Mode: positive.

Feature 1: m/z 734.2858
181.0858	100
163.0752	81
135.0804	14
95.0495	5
Best ion formula, uncertain: C32H48NO18+. Observed at 285 s.
Peak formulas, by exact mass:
- m/z 181.0858 C10H13O3+
- m/z 163.0752 C10H11O2+
- m/z 135.0804 C9H11O+
- m/z 95.0495 C6H7O+

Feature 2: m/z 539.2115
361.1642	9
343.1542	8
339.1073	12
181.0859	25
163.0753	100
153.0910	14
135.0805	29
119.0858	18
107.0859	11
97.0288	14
Composition C26H35O12+; not identified further. Likely class: Prenol lipids. Observed at 285 s.
Peak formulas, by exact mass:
- m/z 361.1642 C20H25O6+ loss of C6H10O6
- m/z 343.1542 C20H23O5+ loss of C6H12O7
- m/z 339.1073 C16H19O8+
- m/z 181.0859 C10H13O3+
- m/z 163.0753 C10H11O2+
- m/z 153.0910 C9H13O2+
- m/z 135.0805 C9H11O+
- m/z 119.0858 C9H11+
- m/z 107.0859 C8H11+
- m/z 97.0288 C5H5O2+

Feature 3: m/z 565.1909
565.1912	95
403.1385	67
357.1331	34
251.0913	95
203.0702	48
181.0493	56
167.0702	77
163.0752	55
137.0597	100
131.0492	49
Composition C27H33O13+; not identified further. Likely class: Lignan glycosides. Observed at 286 s.
Peak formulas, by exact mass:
- m/z 565.1912 precursor
- m/z 403.1385 C21H23O8+ loss of C6H10O5
- m/z 357.1331 C20H21O6+
- m/z 251.0913 C13H15O5+
- m/z 203.0702 C12H11O3+
- m/z 181.0493 C9H9O4+
- m/z 167.0702 C9H11O3+
- m/z 163.0752 C10H11O2+
- m/z 137.0597 C8H9O2+
- m/z 131.0492 C9H7O+

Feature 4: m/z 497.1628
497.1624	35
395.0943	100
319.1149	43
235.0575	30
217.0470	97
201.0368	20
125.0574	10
Ion C21H30NaO12+, likely [M+Na]+ of C21H30O12; structure open. Likely class: Organooxygen compounds. Observed at 287 s.
Structure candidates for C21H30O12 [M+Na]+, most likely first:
- 0.14 CC(C)CC(=O)OC1OC=C(COC2OC(CO)C(O)C(=O)C2O)C2C3OC3C(O)(CO)C12 (in silico)
- 0.86 not listed
Peak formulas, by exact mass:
- m/z 497.1624 precursor
- m/z 395.0943 C16H20NaO10+ loss of C5H10O2
- m/z 319.1149 C15H20NaO6+ loss of C6H10O6
- m/z 235.0575 C10H12NaO5+
- m/z 217.0470 C10H10NaO4+
- m/z 201.0368 C6H10NaO6+
- m/z 125.0574 C5H10NaO2+

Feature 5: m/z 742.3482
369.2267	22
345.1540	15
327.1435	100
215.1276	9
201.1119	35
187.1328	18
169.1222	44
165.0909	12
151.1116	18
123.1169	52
Ion C32H56NO18+; neutral C32H52O18, RDBE 7; structure open. Observed at 288 s.
Peak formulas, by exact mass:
- m/z 369.2267 C20H33O6+
- m/z 345.1540 C16H25O8+
- m/z 327.1435 C16H23O7+
- m/z 215.1276 C11H19O4+
- m/z 201.1119 C10H17O4+
- m/z 187.1328 C10H19O3+
- m/z 169.1222 C10H17O2+
- m/z 165.0909 C10H13O2+
- m/z 151.1116 C10H15O+
- m/z 123.1169 C9H15+

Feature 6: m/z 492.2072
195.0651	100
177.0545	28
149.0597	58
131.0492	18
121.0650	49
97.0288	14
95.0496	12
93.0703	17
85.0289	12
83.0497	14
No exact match. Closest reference: Kanokoside A, CC(C)CC(=O)OC1OC=C(COC2OC(CO)C(O)C(O)C2O)C2C3OC3C(O)(CO)C12 ([M+NH4]+ 494.2232), shifted by -2.0157 (-H2). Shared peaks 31, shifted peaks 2. Likely C21H30O12, observed as [M+NH4]+. The scaffold is a hypothesis. Observed at 289 s.
Peak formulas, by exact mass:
- m/z 195.0651 C10H11O4+
- m/z 177.0545 C10H9O3+
- m/z 149.0597 C9H9O2+
- m/z 131.0492 C9H7O+
- m/z 121.0650 C8H9O+
- m/z 97.0288 C5H5O2+
- m/z 95.0496 C6H7O+
- m/z 93.0703 C7H9+
- m/z 85.0289 C4H5O2+
- m/z 83.0497 C5H7O+

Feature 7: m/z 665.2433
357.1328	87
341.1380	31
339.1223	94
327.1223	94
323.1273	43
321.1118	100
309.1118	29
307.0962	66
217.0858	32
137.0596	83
Composition C32H41O15+; not identified further. Observed at 291 s.
Peak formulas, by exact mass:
- m/z 357.1328 C20H21O6+
- m/z 341.1380 C20H21O5+
- m/z 339.1223 C20H19O5+
- m/z 327.1223 C19H19O5+
- m/z 323.1273 C20H19O4+
- m/z 321.1118 C20H17O4+
- m/z 309.1118 C19H17O4+
- m/z 307.0962 C19H15O4+
- m/z 217.0858 C13H13O3+
- m/z 137.0596 C8H9O2+

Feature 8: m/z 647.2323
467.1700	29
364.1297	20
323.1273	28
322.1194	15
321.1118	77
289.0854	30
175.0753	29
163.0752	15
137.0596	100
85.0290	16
Composition C32H39O14+; not identified further. Likely class: Lignan glycosides. Observed at 292 s.
Peak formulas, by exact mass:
- m/z 467.1700 C26H27O8+ loss of C6H12O6
- m/z 364.1297 C22H20O5+•
- m/z 323.1273 C20H19O4+
- m/z 322.1194 C20H18O4+•
- m/z 321.1118 C20H17O4+
- m/z 289.0854 C19H13O3+
- m/z 175.0753 C11H11O2+
- m/z 163.0752 C10H11O2+
- m/z 137.0596 C8H9O2+
- m/z 85.0290 C4H5O2+

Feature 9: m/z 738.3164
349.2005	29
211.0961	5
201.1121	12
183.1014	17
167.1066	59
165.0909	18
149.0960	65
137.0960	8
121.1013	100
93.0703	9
Ion C32H52NO18+, likely [M+NH4]+ of C32H48O18; structure open. Observed at 293 s.
Peak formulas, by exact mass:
- m/z 349.2005 C20H29O5+
- m/z 211.0961 C11H15O4+
- m/z 201.1121 C10H17O4+
- m/z 183.1014 C10H15O3+
- m/z 167.1066 C10H15O2+
- m/z 165.0909 C10H13O2+
- m/z 149.0960 C10H13O+
- m/z 137.0960 C9H13O+
- m/z 121.1013 C9H13+
- m/z 93.0703 C7H9+

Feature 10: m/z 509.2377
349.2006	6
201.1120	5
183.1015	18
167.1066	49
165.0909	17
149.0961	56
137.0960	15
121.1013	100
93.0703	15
Composition C26H37O10+; not identified further. Observed at 293 s.
Peak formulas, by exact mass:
- m/z 349.2006 C20H29O5+ loss of C6H8O5
- m/z 201.1120 C10H17O4+
- m/z 183.1015 C10H15O3+
- m/z 167.1066 C10H15O2+
- m/z 165.0909 C10H13O2+
- m/z 149.0961 C10H13O+
- m/z 137.0960 C9H13O+
- m/z 121.1013 C9H13+
- m/z 93.0703 C7H9+

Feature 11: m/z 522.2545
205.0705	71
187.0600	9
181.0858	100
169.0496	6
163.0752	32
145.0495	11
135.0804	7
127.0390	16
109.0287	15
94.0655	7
Ion C23H40NO12+, likely [M+NH4]+ of C23H36O12; structure open. Likely class: Prenol lipids. Observed at 295 s.
Peak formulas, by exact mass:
- m/z 205.0705 C8H13O6+
- m/z 187.0600 C8H11O5+
- m/z 181.0858 C10H13O3+
- m/z 169.0496 C8H9O4+
- m/z 163.0752 C10H11O2+
- m/z 145.0495 C6H9O4+
- m/z 135.0804 C9H11O+
- m/z 127.0390 C6H7O3+
- m/z 109.0287 C6H5O2+

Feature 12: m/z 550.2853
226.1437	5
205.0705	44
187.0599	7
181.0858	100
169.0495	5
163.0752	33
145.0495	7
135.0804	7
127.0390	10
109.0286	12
Composition C25H44NO12+; not identified further. Likely class: Prenol lipids. Observed at 295 s.
Peak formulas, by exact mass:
- m/z 226.1437 C12H20NO3+
- m/z 205.0705 C8H13O6+
- m/z 187.0599 C8H11O5+
- m/z 181.0858 C10H13O3+
- m/z 169.0495 C8H9O4+
- m/z 163.0752 C10H11O2+
- m/z 145.0495 C6H9O4+
- m/z 135.0804 C9H11O+
- m/z 127.0390 C6H7O3+
- m/z 109.0286 C6H5O2+

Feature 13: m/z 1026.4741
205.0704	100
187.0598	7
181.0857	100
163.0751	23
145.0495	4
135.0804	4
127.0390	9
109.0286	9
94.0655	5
Ion C46H76NO24+, likely [2M+NH4]+ of C23H36O12; structure open. Likely class: Prenol lipids. Another ion of the same compound would help confirm this. Observed at 295 s.
Peak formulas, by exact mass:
- m/z 205.0704 C8H13O6+
- m/z 187.0598 C8H11O5+
- m/z 181.0857 C10H13O3+
- m/z 163.0751 C10H11O2+
- m/z 145.0495 C6H9O4+
- m/z 135.0804 C9H11O+
- m/z 127.0390 C6H7O3+
- m/z 109.0286 C6H5O2+
- m/z 94.0655 C6H8N+

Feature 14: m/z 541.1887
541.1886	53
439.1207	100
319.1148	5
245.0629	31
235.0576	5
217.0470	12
Ion C23H34NaO13+, likely [M+Na]+ of C23H34O13; structure open. Likely class: Organooxygen compounds. Observed at 296 s.
Structure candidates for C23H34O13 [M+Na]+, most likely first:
- 0.10 CC(=O)OC1C(OCC2=COC(OC(=O)CC(C)C)C3C2C2OC2C3(O)CO)OC(CO)C(O)C1O (in silico)
- 0.03 CC(=O)OCC1OC(OCC2=COC(OC(=O)CC(C)C)C3C2C2OC2C3(O)CO)C(O)C(O)C1O (in silico)
- 0.87 not listed
Peak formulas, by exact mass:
- m/z 541.1886 precursor
- m/z 439.1207 C18H24NaO11+ loss of C5H10O2
- m/z 319.1148 C15H20NaO6+
- m/z 245.0629 C8H14NaO7+
- m/z 235.0576 C10H12NaO5+
- m/z 217.0470 C10H10NaO4+

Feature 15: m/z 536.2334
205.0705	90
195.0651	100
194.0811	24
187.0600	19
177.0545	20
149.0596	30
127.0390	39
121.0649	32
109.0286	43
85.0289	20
Composition C23H38NO13+; not identified further. Observed at 297 s.
Peak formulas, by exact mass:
- m/z 205.0705 C8H13O6+
- m/z 195.0651 C10H11O4+
- m/z 194.0811 C10H12NO3+
- m/z 187.0600 C8H11O5+
- m/z 177.0545 C10H9O3+
- m/z 149.0596 C9H9O2+
- m/z 127.0390 C6H7O3+
- m/z 121.0649 C8H9O+
- m/z 109.0286 C6H5O2+
- m/z 85.0289 C4H5O2+

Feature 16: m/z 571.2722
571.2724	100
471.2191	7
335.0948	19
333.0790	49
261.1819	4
Ion C26H44NaO12+, likely [M+Na]+ of C26H44O12; structure open. Observed at 308 s.
Peak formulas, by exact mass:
- m/z 571.2724 precursor
- m/z 471.2191 C21H36NaO10+ loss of C5H8O2
- m/z 335.0948 C11H20NaO10+
- m/z 333.0790 C11H18NaO10+
- m/z 261.1819 C15H26NaO2+

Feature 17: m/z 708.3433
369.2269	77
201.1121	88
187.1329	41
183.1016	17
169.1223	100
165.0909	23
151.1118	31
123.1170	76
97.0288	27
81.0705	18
Ion C32H54NO16+, likely [M+NH4]+ of C32H50O16; structure open. Observed at 310 s.
Peak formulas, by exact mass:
- m/z 369.2269 C20H33O6+
- m/z 201.1121 C10H17O4+
- m/z 187.1329 C10H19O3+
- m/z 183.1016 C10H15O3+
- m/z 169.1223 C10H17O2+
- m/z 165.0909 C10H13O2+
- m/z 151.1118 C10H15O+
- m/z 123.1170 C9H15+
- m/z 97.0288 C5H5O2+
- m/z 81.0705 C6H9+

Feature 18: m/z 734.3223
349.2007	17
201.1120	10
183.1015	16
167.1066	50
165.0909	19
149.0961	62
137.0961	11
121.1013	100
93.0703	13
Ion C33H52NO17+, likely [M+NH4]+ of C33H48O17; structure open. Observed at 318 s.
Peak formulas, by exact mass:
- m/z 349.2007 C20H29O5+
- m/z 201.1120 C10H17O4+
- m/z 183.1015 C10H15O3+
- m/z 167.1066 C10H15O2+
- m/z 165.0909 C10H13O2+
- m/z 149.0961 C10H13O+
- m/z 137.0961 C9H13O+
- m/z 121.1013 C9H13+
- m/z 93.0703 C7H9+

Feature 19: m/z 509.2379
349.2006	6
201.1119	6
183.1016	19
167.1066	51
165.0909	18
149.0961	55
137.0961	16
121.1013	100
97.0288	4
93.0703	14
Composition C26H37O10+; not identified further. Observed at 318 s.
Peak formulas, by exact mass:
- m/z 349.2006 C20H29O5+ loss of C6H8O5
- m/z 201.1119 C10H17O4+
- m/z 183.1016 C10H15O3+
- m/z 167.1066 C10H15O2+
- m/z 165.0909 C10H13O2+
- m/z 149.0961 C10H13O+
- m/z 137.0961 C9H13O+
- m/z 121.1013 C9H13+
- m/z 97.0288 C5H5O2+
- m/z 93.0703 C7H9+

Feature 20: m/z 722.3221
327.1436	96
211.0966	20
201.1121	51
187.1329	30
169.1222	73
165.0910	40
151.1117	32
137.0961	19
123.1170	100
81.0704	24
Ion C32H52NO17+, likely [M+NH4]+ of C32H48O17; structure open. Observed at 319 s.
Peak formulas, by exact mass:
- m/z 327.1436 C16H23O7+
- m/z 211.0966 C11H15O4+
- m/z 201.1121 C10H17O4+
- m/z 187.1329 C10H19O3+
- m/z 169.1222 C10H17O2+
- m/z 165.0910 C10H13O2+
- m/z 151.1117 C10H15O+
- m/z 137.0961 C9H13O+
- m/z 123.1170 C9H15+
- m/z 81.0704 C6H9+

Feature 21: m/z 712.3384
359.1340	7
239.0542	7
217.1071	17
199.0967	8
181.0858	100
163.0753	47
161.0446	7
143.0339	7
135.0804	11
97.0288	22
Ion C31H54NO17+, likely [M+NH4]+ of C31H50O17; structure open. Observed at 326 s.
Peak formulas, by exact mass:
- m/z 359.1340 C16H23O9+
- m/z 239.0542 C11H11O6+
- m/z 217.1071 C10H17O5+
- m/z 199.0967 C10H15O4+
- m/z 181.0858 C10H13O3+
- m/z 163.0753 C10H11O2+
- m/z 161.0446 C6H9O5+
- m/z 143.0339 C6H7O4+
- m/z 135.0804 C9H11O+
- m/z 97.0288 C5H5O2+

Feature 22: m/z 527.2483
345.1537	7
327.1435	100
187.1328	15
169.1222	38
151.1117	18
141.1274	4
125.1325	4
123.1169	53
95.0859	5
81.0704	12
Best ion formula, uncertain: C26H39O11+. Observed at 329 s.
Peak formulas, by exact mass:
- m/z 345.1537 C16H25O8+ loss of C10H14O3
- m/z 327.1435 C16H23O7+
- m/z 187.1328 C10H19O3+
- m/z 169.1222 C10H17O2+
- m/z 151.1117 C10H15O+
- m/z 141.1274 C9H17O+
- m/z 125.1325 C9H17+
- m/z 123.1169 C9H15+
- m/z 95.0859 C7H11+
- m/z 81.0704 C6H9+

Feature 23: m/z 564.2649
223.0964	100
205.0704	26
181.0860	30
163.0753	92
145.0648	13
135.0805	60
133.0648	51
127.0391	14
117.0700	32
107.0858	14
Ion C25H42NO13+, likely [M+NH4]+ of C25H38O13; structure open. Likely class: Prenol lipids. Observed at 332 s.
Peak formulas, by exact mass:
- m/z 223.0964 C12H15O4+
- m/z 205.0704 C8H13O6+
- m/z 181.0860 C10H13O3+
- m/z 163.0753 C10H11O2+
- m/z 145.0648 C10H9O+
- m/z 135.0805 C9H11O+
- m/z 133.0648 C9H9O+
- m/z 127.0391 C6H7O3+
- m/z 117.0700 C9H9+
- m/z 107.0858 C8H11+

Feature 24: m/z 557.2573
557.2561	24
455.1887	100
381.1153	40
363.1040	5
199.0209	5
Ion C25H42NaO12+, likely [M+Na]+ of C25H42O12; structure open. Likely class: Prenol lipids. Observed at 333 s.
Peak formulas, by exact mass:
- m/z 557.2561 precursor
- m/z 455.1887 C20H32NaO10+ loss of C5H10O2
- m/z 381.1153 C16H22NaO9+ loss of C9H20O3
- m/z 199.0209 C6H8NaO6+

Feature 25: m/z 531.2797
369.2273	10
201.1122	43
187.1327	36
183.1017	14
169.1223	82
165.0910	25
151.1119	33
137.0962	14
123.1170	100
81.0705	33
Composition C26H43O11+; not identified further. Observed at 336 s.
Peak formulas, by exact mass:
- m/z 369.2273 C20H33O6+ loss of C6H10O5
- m/z 201.1122 C10H17O4+
- m/z 187.1327 C10H19O3+
- m/z 183.1017 C10H15O3+
- m/z 169.1223 C10H17O2+
- m/z 165.0910 C10H13O2+
- m/z 151.1119 C10H15O+
- m/z 137.0962 C9H13O+
- m/z 123.1170 C9H15+
- m/z 81.0705 C6H9+

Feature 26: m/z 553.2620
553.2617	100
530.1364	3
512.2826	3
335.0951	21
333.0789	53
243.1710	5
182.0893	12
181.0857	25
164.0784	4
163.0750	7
Ion C26H42NaO11+, likely [M+Na]+ of C26H42O11; structure open. Observed at 339 s.
Peak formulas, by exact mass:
- m/z 553.2617 precursor
- m/z 335.0951 C11H20NaO10+
- m/z 333.0789 C11H18NaO10+
- m/z 243.1710 C15H24NaO+
- m/z 181.0857 C10H13O3+
- m/z 163.0750 C10H11O2+

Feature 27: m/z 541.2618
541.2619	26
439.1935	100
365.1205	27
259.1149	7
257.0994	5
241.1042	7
Ion C25H42NaO11+, likely [M+Na]+ of C25H42O11; structure open. Likely class: Prenol lipids. Observed at 342 s.
Peak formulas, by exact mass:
- m/z 541.2619 precursor
- m/z 439.1935 C20H32NaO9+ loss of C5H10O2
- m/z 365.1205 C16H22NaO8+ loss of C9H20O3
- m/z 259.1149 C10H20NaO6+
- m/z 257.0994 C10H18NaO6+
- m/z 241.1042 C10H18NaO5+

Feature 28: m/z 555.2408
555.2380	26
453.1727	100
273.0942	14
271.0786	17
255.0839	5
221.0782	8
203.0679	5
Ion C25H40NaO12+, likely [M+Na]+ of C25H40O12; structure open. Likely class: Prenol lipids. Observed at 345 s.
Peak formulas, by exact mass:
- m/z 555.2380 precursor
- m/z 453.1727 C20H30NaO10+ loss of C5H10O2
- m/z 273.0942 C10H18NaO7+
- m/z 271.0786 C10H16NaO7+
- m/z 255.0839 C10H16NaO6+
- m/z 221.0782 C10H14NaO4+
- m/z 203.0679 C10H12NaO3+

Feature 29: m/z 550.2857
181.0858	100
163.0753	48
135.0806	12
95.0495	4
Composition C25H44NO12+; not identified further. Likely class: Prenol lipids. Observed at 345 s.
Peak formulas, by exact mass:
- m/z 181.0858 C10H13O3+
- m/z 163.0753 C10H11O2+
- m/z 135.0806 C9H11O+
- m/z 95.0495 C6H7O+

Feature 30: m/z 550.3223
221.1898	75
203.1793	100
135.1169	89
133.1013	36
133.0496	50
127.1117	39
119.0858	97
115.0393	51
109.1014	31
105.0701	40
Ion C26H48NO11+, likely [M+NH4]+ of C26H44O11; structure open. Observed at 348 s.
Peak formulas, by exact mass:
- m/z 221.1898 C15H25O+
- m/z 203.1793 C15H23+
- m/z 135.1169 C10H15+
- m/z 133.1013 C10H13+
- m/z 133.0496 C5H9O4+
- m/z 127.1117 C8H15O+
- m/z 119.0858 C9H11+
- m/z 115.0393 C5H7O3+
- m/z 109.1014 C8H13+
- m/z 105.0701 C8H9+

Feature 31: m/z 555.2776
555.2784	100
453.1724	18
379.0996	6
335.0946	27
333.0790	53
Ion C26H44NaO11+, likely [M+Na]+ of C26H44O11; structure open. Observed at 348 s.
Peak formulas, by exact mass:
- m/z 555.2784 precursor
- m/z 453.1724 C20H30NaO10+ loss of C6H14O
- m/z 335.0946 C11H20NaO10+
- m/z 333.0790 C11H18NaO10+

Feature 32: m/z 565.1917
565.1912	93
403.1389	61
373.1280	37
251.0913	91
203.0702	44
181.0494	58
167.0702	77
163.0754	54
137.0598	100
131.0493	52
Composition C27H33O13+; not identified further. Likely class: Lignan glycosides. Observed at 352 s.
Peak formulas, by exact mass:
- m/z 565.1912 precursor
- m/z 403.1389 C21H23O8+ loss of C6H10O5
- m/z 373.1280 C20H21O7+ loss of C7H12O6
- m/z 251.0913 C13H15O5+
- m/z 203.0702 C12H11O3+
- m/z 181.0494 C9H9O4+
- m/z 167.0702 C9H11O3+
- m/z 163.0754 C10H11O2+
- m/z 137.0598 C8H9O2+
- m/z 131.0493 C9H7O+

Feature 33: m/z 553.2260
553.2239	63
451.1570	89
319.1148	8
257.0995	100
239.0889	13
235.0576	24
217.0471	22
Composition C25H38NaO12+; not identified further. Observed at 370 s.
Peak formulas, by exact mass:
- m/z 553.2239 precursor
- m/z 451.1570 C20H28NaO10+ loss of C5H10O2
- m/z 319.1148 C15H20NaO6+
- m/z 257.0995 C10H18NaO6+
- m/z 239.0889 C10H16NaO5+
- m/z 235.0576 C10H12NaO5+
- m/z 217.0471 C10H10NaO4+

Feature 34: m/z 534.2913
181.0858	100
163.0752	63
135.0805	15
Ion C25H44NO11+, likely [M+NH4]+ of C25H40O11; structure open. Likely class: Prenol lipids. Observed at 373 s.
Peak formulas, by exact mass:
- m/z 181.0858 C10H13O3+
- m/z 163.0752 C10H11O2+
- m/z 135.0805 C9H11O+

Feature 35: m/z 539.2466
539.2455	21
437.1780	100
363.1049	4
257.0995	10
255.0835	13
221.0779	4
Ion C25H40NaO11+, likely [M+Na]+ of C25H40O11; structure open. Likely class: Prenol lipids. Observed at 374 s.
Peak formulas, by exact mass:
- m/z 539.2455 precursor
- m/z 437.1780 C20H30NaO9+ loss of C5H10O2
- m/z 363.1049 C16H20NaO8+ loss of C9H20O3
- m/z 257.0995 C10H18NaO6+
- m/z 255.0835 C10H16NaO6+
- m/z 221.0779 C10H14NaO4+

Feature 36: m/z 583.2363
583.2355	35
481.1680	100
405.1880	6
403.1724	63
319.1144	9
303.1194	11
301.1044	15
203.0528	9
Ion C26H40NaO13+, likely [M+Na]+ of C26H40O13; structure open. Likely class: Prenol lipids. Observed at 376 s.
Peak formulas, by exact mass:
- m/z 583.2355 precursor
- m/z 481.1680 C21H30NaO11+ loss of C5H10O2
- m/z 405.1880 C20H30NaO7+ loss of C6H10O6
- m/z 403.1724 C20H28NaO7+ loss of C6H12O6
- m/z 319.1144 C15H20NaO6+
- m/z 303.1194 C15H20NaO5+
- m/z 301.1044 C15H18NaO5+
- m/z 203.0528 C6H12NaO6+

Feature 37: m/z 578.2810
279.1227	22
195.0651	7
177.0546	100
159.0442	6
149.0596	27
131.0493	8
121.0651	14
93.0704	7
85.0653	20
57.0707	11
Ion C26H44NO13+, likely [M+NH4]+ of C26H40O13; structure open. Observed at 376 s.
Peak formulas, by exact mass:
- m/z 279.1227 C15H19O5+
- m/z 195.0651 C10H11O4+
- m/z 177.0546 C10H9O3+
- m/z 159.0442 C10H7O2+
- m/z 149.0596 C9H9O2+
- m/z 131.0493 C9H7O+
- m/z 121.0651 C8H9O+
- m/z 93.0704 C7H9+
- m/z 85.0653 C5H9O+
- m/z 57.0707 C4H9+

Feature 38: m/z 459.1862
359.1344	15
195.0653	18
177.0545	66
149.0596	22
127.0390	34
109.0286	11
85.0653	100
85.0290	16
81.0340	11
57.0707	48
Best ion formula, uncertain: C21H31O11+. Observed at 377 s.
Peak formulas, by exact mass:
- m/z 359.1344 C16H23O9+ loss of C5H8O2
- m/z 195.0653 C10H11O4+
- m/z 177.0545 C10H9O3+
- m/z 149.0596 C9H9O2+
- m/z 127.0390 C6H7O3+
- m/z 109.0286 C6H5O2+
- m/z 85.0653 C5H9O+
- m/z 85.0290 C4H5O2+
- m/z 81.0340 C5H5O+
- m/z 57.0707 C4H9+

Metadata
Sample origin: Valeriana officinalis
Acquired on: Orbitrap Fusion
Setting: botanical garden, adult live plants
Material: stem
Study: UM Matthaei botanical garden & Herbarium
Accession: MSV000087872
